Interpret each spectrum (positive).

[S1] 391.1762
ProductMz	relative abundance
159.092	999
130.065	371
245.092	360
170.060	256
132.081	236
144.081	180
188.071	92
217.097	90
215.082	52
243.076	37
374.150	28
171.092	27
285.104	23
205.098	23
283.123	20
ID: Neutral formula C22H22N4O3 ([M+H]+); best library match H-trp-trp-oh, SMILES NC(Cc1c[nH]c2ccccc12)C(=O)NC(Cc1c[nH]c2ccccc12)C(=O)O. RT 5.6 min.
Annotated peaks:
130.065 C9H8N+ indolylmethyl (quinolinium)
132.081 C9H10N+ from *Cc1c[nH]c2ccccc12
144.081 C10H10N+
159.092 C10H11N2+ tryptophan immonium
170.060 C11H8NO+
171.092 C11H11N2+
188.071 C11H10NO2+ from *C(Cc1c[nH]c2ccccc12)C(=O)O
205.098 C11H13N2O2+ from *NC(Cc1c[nH]c2ccccc12)C(=O)O
215.082 C12H11N2O2+
217.097 C12H13N2O2+
243.076 C13H11N2O3+
245.092 C13H13N2O3+
283.123 C20H15N2+
285.104 C19H13N2O+
374.150 C22H20N3O3+ (loss of NH3)

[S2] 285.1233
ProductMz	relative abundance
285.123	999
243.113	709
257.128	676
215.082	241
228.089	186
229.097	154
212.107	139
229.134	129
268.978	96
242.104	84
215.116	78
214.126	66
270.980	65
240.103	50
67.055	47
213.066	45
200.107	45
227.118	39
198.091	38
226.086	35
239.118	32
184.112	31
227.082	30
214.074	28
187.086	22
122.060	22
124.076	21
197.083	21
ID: The ion is C16H17N2O3+. RT 6.0 min.
Annotated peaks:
67.055 C5H7+
184.112 C13H14N+
198.091 C13H12NO+ (loss of C3H5NO2)
200.107 C13H14NO+ (loss of C3H3NO2)
212.107 C14H14NO+ (loss of C2H3NO2)
213.066 C12H9N2O2+ (loss of C4H8O)
215.082 C12H11N2O2+ (loss of C4H6O)
226.086 C14H12NO2+ (loss of C2H5NO)
227.082 C13H11N2O2+ (loss of C3H6O)
227.118 C14H15N2O+ (loss of C2H2O2)
228.089 C13H12N2O2+•
229.097 C13H13N2O2+ (loss of C3H4O)
229.134 C14H17N2O+ (loss of C2O2)
239.118 C15H15N2O+ (loss of CH2O2)
240.103 C15H14NO2+ (loss of CH3NO)
243.113 C14H15N2O2+ (loss of C2H2O)
257.128 C15H17N2O2+ (loss of CO)
285.123 precursor

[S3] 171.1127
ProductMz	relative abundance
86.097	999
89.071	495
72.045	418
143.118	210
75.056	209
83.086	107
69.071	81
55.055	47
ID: The ion is C8H15N2O2+. RT 4.7 min.
Annotated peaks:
55.055 C4H7+
69.071 C5H9+
72.045 C3H6NO+ (loss of C5H9NO)
75.056 C2H7N2O+ (loss of C6H8O)
83.086 C6H11+ (loss of C2H4N2O2)
86.097 C5H12N+ (loss of C3H3NO2)
89.071 C3H9N2O+ (loss of C5H6O)
143.118 C7H15N2O+ (loss of CO)

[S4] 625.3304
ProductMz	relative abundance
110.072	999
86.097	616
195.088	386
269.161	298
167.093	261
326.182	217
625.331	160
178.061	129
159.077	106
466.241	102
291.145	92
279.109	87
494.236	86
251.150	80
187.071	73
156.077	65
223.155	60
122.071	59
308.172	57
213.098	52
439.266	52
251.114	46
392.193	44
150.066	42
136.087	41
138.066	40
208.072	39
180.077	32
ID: C27H45N8O9+; most likely C27H44N8O9 as [M+H]+. No structure assigned. RT 4.7 min.
Annotated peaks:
86.097 C5H12N+
110.072 C5H8N3+
122.071 C6H8N3+
136.087 C7H10N3+
150.066 C7H8N3O+
156.077 C6H10N3O2+
159.077 C6H11N2O3+
178.061 C8H8N3O2+
187.071 C7H11N2O4+
251.114 C11H15N4O3+
466.241 C20H32N7O6+
494.236 C21H32N7O7+
625.331 precursor

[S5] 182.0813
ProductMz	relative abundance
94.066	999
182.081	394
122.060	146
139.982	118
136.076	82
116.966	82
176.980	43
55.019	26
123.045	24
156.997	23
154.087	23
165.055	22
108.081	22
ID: C9H12NO3+; most likely C9H11NO3 as [M+H]+. No structure assigned. RT 5.0 min.
Annotated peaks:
94.066 C6H8N+ (loss of C3H4O3)
122.060 C7H8NO+ (loss of C2H4O2)
136.076 C8H10NO+ (loss of CH2O2)
182.081 precursor
Ranked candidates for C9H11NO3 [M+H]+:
3-(5-formyl-4-methyl-1H-pyrrol-3-yl)propanoic acid, Cc1c(CCC(=O)O)c[nH]c1C=O (14%)
3-(2-formyl-4-methyl-1H-pyrrol-3-yl)propanoic acid, Cc1c[nH]c(C=O)c1CCC(=O)O (14%)
other (72%)

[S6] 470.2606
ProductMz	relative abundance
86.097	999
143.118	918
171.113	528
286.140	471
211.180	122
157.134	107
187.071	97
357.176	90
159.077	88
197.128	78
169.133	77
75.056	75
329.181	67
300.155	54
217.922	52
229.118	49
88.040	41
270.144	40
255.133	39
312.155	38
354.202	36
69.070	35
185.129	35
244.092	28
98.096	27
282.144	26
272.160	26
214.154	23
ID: C21H36N5O7+; most likely C21H35N5O7 as [M+H]+. No structure assigned. RT 4.7 min.
Annotated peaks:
75.056 C2H7N2O+
86.097 C5H12N+
88.040 C3H6NO2+
143.118 C7H15N2O+
157.134 C8H17N2O+
159.077 C6H11N2O3+
171.113 C8H15N2O2+
187.071 C7H11N2O4+
197.128 C10H17N2O2+
229.118 C10H17N2O4+
286.140 C12H20N3O5+
300.155 C13H22N3O5+

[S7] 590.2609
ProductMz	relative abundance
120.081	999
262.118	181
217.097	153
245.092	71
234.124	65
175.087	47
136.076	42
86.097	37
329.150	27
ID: The ion is C31H36N5O7+. RT 5.6 min.
Annotated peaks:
120.081 C8H10N+
136.076 C8H10NO+
175.087 C10H11N2O+
217.097 C12H13N2O2+
234.124 C12H16N3O2+
245.092 C13H13N2O3+

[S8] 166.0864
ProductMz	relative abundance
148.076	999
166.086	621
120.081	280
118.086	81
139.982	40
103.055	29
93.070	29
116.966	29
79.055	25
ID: C9H12NO2+; most likely C9H11NO2 as [M+H]+. No structure assigned. RT 5.3 min.
Annotated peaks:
120.081 C8H10N+ (loss of CH2O2)
148.076 C9H10NO+ (loss of H2O)
166.086 precursor

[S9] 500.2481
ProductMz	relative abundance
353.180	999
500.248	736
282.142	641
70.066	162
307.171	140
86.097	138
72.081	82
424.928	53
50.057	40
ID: C23H35N5NaO6+; most likely C23H35N5O6 as [M+Na]+. No structure assigned. Likely class: Polypeptides. Another ion of the same compound would help confirm this. RT 4.8 min.
Annotated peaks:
70.066 C4H8N+
72.081 C4H10N+
86.097 C5H12N+
282.142 C8H20N5O6+
353.180 C14H26N4NaO5+
500.248 precursor

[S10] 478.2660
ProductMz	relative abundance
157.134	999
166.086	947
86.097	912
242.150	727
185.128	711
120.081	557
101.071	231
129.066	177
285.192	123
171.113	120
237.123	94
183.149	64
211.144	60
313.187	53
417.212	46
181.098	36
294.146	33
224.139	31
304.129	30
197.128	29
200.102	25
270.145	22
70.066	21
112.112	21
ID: C23H36N5O6+; most likely C23H35N5O6 as [M+H]+. No structure assigned. RT 4.7 min.
Annotated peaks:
86.097 C5H12N+
101.071 C4H9N2O+
120.081 C8H10N+
129.066 C5H9N2O2+
157.134 C8H17N2O+
166.086 C9H12NO2+
171.113 C8H15N2O2+
183.149 C10H19N2O+
185.128 C9H17N2O2+
211.144 C11H19N2O2+
242.150 C11H20N3O3+
285.192 C13H25N4O3+
Ranked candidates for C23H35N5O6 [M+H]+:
CC(C)CC(NC(=O)C(C)N)C(=O)NCC(=O)NC(C)C(=O)NC(Cc1ccccc1)C(=O)O (in silico) (17%)
other (83%)

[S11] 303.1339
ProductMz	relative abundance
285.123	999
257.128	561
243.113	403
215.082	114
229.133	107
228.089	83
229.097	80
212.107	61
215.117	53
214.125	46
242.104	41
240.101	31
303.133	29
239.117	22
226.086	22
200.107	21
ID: C16H19N2O4+; most likely C16H18N2O4 as [M+H]+. No structure assigned. RT 5.9 min.
Annotated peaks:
212.107 C14H14NO+ (loss of C2H5NO3)
215.082 C12H11N2O2+ (loss of C4H8O2)
229.097 C13H13N2O2+ (loss of C3H6O2)
229.133 C14H17N2O+ (loss of C2H2O3)
243.113 C14H15N2O2+ (loss of C2H4O2)
257.128 C15H17N2O2+ (loss of CH2O2)
285.123 C16H17N2O3+ (loss of H2O)
303.133 precursor
Ranked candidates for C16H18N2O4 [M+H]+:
C=CC1=C(C)C(=CC2=C(C)C(CCC(=O)O)C(=O)N2)NC1=O (26%)
C=CC1=C(C)C(=O)NC1=CC1=C(C)C(CCC(=O)O)C(=O)N1 (26%)
other (48%)

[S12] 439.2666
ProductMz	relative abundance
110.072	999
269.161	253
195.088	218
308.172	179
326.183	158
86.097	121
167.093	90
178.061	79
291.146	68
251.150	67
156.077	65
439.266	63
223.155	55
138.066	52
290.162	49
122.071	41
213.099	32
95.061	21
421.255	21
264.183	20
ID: C20H35N6O5+; most likely C20H34N6O5 as [M+H]+. No structure assigned. RT 4.7 min.
Annotated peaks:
86.097 C5H12N+
110.072 C5H8N3+
122.071 C6H8N3+
138.066 C6H8N3O+
156.077 C6H10N3O2+
178.061 C8H8N3O2+
195.088 C8H11N4O2+
251.150 C12H19N4O2+
269.161 C12H21N4O3+
290.162 C14H20N5O2+
291.146 C14H19N4O3+
308.172 C14H22N5O3+
326.183 C14H24N5O4+
439.266 precursor

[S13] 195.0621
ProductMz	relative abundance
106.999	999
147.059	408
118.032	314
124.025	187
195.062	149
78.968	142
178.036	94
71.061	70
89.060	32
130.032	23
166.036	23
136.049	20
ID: C6H15N2OS2+; most likely C6H14N2OS2 as [M+H]+. No structure assigned. RT 5.5 min.
Annotated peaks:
71.061 C3H7N2+
78.968 CH3S2+
106.999 C3H7S2+ (loss of C3H8N2O)
118.032 C4H8NOS+ (loss of C2H7NS)
124.025 C3H10NS2+ (loss of C3H5NO)
147.059 C5H11N2OS+ (loss of CH4S)
178.036 C6H12NOS2+ (loss of NH3)
195.062 precursor

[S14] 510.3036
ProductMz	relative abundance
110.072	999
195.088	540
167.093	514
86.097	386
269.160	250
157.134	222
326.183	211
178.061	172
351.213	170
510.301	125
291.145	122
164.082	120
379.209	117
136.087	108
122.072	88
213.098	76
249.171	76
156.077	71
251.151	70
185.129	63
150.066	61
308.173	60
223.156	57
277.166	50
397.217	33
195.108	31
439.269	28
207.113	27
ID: C23H40N7O6+; most likely C23H39N7O6 as [M+H]+. No structure assigned. RT 4.7 min.
Annotated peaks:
86.097 C5H12N+
110.072 C5H8N3+
122.072 C6H8N3+
136.087 C7H10N3+
150.066 C7H8N3O+
156.077 C6H10N3O2+
157.134 C8H17N2O+
164.082 C8H10N3O+
178.061 C8H8N3O2+
185.129 C9H17N2O2+
213.098 C8H13N4O3+
223.156 C11H19N4O+
249.171 C13H21N4O+
251.151 C12H19N4O2+
269.160 C10H19N7O2+•
277.166 C14H21N4O2+
291.145 C14H19N4O3+
308.173 C14H22N5O3+
326.183 C14H24N5O4+
379.209 C17H27N6O4+
510.301 precursor

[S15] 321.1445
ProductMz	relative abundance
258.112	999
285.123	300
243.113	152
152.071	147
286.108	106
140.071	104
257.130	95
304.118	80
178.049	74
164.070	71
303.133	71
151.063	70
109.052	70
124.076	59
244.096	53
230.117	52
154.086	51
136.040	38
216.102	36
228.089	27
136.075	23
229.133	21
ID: The ion is C16H21N2O5+. RT 5.3 min.
Annotated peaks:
124.076 C7H10NO+
140.071 C7H10NO2+
152.071 C8H10NO2+
154.086 C8H12NO2+
164.070 C9H10NO2+
178.049 C9H8NO3+
243.113 C14H15N2O2+ (loss of C2H6O3)
244.096 C14H14NO3+ (loss of C2H7NO2)
257.130 C15H17N2O2+ (loss of CH2O2 + H2O)
258.112 C15H16NO3+ (loss of CH5NO2)
285.123 C16H17N2O3+ (loss of 2 H2O)
286.108 C16H16NO4+ (loss of H2O + NH3)

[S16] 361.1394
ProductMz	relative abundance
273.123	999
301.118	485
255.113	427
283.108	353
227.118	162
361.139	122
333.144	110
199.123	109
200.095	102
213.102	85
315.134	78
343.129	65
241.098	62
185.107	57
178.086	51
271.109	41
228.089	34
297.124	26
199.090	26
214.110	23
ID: C18H21N2O6+; most likely C18H20N2O6 as [M+H]+. No structure assigned. RT 5.3 min.
Annotated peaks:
178.086 C10H12NO2+
185.107 C12H13N2+
199.123 C13H15N2+
200.095 C12H12N2O+•
213.102 C13H13N2O+
227.118 C14H15N2O+
241.098 C14H13N2O2+
255.113 C15H15N2O2+
271.109 C15H15N2O3+ (loss of C3H6O3)
273.123 C15H17N2O3+ (loss of C3H4O3)
283.108 C16H15N2O3+ (loss of C2H6O3)
301.118 C16H17N2O4+ (loss of C2H4O2)
315.134 C17H19N2O4+ (loss of CH2O2)
333.144 C17H21N2O5+ (loss of CO)
343.129 C18H19N2O5+ (loss of H2O)
361.139 precursor
Ranked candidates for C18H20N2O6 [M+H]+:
CC1=C(CCC(=O)O)C(=Cc2[nH]c(C=O)c(C)c2CCC(=O)O)NC1=O (in silico) (9%)
Cc1c(-c2[nH]c(C=O)c(CCC(=O)O)c2C)[nH]c(C=O)c1CCC(=O)O (in silico) (3%)
Cc1c(C=O)[nH]c(-c2[nH]c(C=O)c(C)c2CCC(=O)O)c1CCC(=O)O (in silico) (3%)
other (85%)

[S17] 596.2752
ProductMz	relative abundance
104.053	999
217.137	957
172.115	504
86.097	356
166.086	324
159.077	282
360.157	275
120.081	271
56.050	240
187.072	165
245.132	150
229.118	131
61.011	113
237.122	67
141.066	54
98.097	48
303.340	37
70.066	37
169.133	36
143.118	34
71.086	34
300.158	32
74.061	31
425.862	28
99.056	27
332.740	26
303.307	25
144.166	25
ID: C27H42N5O8S+; most likely C27H41N5O8S as [M+H]+. No structure assigned. RT 5.4 min.
Annotated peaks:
56.050 C3H6N+
61.011 C2H5S+
86.097 C5H12N+
98.097 C6H12N+
104.053 C4H10NS+
120.081 C8H10N+
141.066 C6H9N2O2+
159.077 C6H11N2O3+
166.086 C9H12NO2+
172.115 C9H18NS+
187.072 C7H11N2O4+
217.137 C10H21N2OS+
229.118 C10H17N2O4+
245.132 C11H21N2O2S+
Ranked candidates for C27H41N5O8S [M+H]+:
CSCCC(N)C(=O)NC(CC(C)C)C(=O)NC(CC(=O)O)C(=O)NC(C)C(=O)NC(Cc1ccccc1)C(=O)O (in silico) (19%)
other (81%)

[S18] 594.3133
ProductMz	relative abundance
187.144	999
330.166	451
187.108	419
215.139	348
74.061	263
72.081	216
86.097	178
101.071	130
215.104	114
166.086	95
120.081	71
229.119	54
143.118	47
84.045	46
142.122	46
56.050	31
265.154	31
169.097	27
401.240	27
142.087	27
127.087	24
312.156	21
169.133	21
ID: C28H44N5O9+; most likely C28H43N5O9 as [M+H]+. No structure assigned. RT 5.5 min.
Annotated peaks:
72.081 C4H10N+
74.061 C3H8NO+
84.045 C4H6NO+
86.097 C5H12N+
101.071 C4H9N2O+
120.081 C8H10N+
142.122 C8H16NO+
143.118 C7H15N2O+
166.086 C9H12NO2+
187.108 C8H15N2O3+
187.144 C9H19N2O2+
215.104 C9H15N2O4+
215.139 C10H19N2O3+
229.119 C10H17N2O4+
Ranked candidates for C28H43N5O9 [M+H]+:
CC(C)CC(NC(=O)C(N)C(C)O)C(=O)NC(CC(=O)O)C(=O)NC(C(=O)NC(Cc1ccccc1)C(=O)O)C(C)C (in silico) (20%)
CCC(C)C(NC(=O)C(N)C(C)O)C(=O)NC(CC(=O)O)C(=O)NC(C(=O)NC(Cc1ccccc1)C(=O)O)C(C)C (14%)
other (66%)

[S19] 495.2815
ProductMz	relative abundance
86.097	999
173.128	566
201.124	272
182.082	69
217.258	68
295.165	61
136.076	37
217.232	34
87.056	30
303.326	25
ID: C24H39N4O7+; most likely C24H38N4O7 as [M+H]+. No structure assigned. RT 4.9 min.
Annotated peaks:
86.097 C5H12N+
173.128 C8H17N2O2+
182.082 C9H12NO3+
201.124 C9H17N2O3+
Ranked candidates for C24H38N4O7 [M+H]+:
CCC(C)C(NC(=O)C(N)CO)C(=O)NC(C(=O)NC(Cc1ccc(O)cc1)C(=O)O)C(C)CC (in silico) (6%)
CCC(C)C(NC(=O)C(N)CO)C(=O)NC(CC(C)C)C(=O)NC(Cc1ccc(O)cc1)C(=O)O (in silico) (4%)
other (90%)

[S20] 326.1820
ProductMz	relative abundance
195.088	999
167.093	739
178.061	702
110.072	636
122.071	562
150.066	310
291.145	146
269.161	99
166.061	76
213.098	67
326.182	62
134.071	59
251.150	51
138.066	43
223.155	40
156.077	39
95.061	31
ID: C14H24N5O4+; most likely C14H23N5O4 as [M+H]+. No structure assigned. RT 4.7 min.
Annotated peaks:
110.072 C5H8N3+
122.071 C6H8N3+
134.071 C7H8N3+
138.066 C6H8N3O+
150.066 C7H8N3O+
166.061 C7H8N3O2+
167.093 C7H11N4O+
178.061 C8H8N3O2+
195.088 C8H11N4O2+
213.098 C8H13N4O3+
251.150 C12H19N4O2+ (loss of C2H5NO2)
269.161 C12H21N4O3+ (loss of C2H3NO)
291.145 C14H19N4O3+ (loss of H2O + NH3)
326.182 precursor

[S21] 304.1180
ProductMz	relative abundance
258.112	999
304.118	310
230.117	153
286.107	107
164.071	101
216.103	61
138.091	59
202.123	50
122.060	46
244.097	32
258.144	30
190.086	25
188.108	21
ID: C16H18NO5+; most likely C16H17NO5 as [M+H]+. No structure assigned. RT 5.2 min.
Annotated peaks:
122.060 C7H8NO+
138.091 C8H12NO+
164.071 C9H10NO2+
202.123 C13H16NO+
216.103 C13H14NO2+ (loss of C3H4O3)
230.117 C14H16NO2+ (loss of C2H2O3)
258.112 C15H16NO3+ (loss of CH2O2)
286.107 C16H16NO4+ (loss of H2O)
304.118 precursor

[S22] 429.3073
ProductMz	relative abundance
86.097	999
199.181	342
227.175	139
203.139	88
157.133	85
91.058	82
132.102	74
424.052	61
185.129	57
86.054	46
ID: C21H41N4O5+; most likely C21H40N4O5 as [M+H]+. No structure assigned. Likely class: Polypeptides. RT 5.4 min.
Annotated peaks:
86.097 C5H12N+
132.102 C6H14NO2+
157.133 C8H17N2O+
185.129 C9H17N2O2+
199.181 C11H23N2O+
203.139 C9H19N2O3+
227.175 C12H23N2O2+

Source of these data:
Species: Trichormus variabilis ATCC 29413
Instrument: Q Exactive HF
Study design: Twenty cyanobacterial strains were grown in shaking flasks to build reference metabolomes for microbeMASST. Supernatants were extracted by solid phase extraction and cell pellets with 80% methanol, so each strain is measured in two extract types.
Extract: solid phase extraction
Setting: shaking flask culture
Material: culture supernatant
Title: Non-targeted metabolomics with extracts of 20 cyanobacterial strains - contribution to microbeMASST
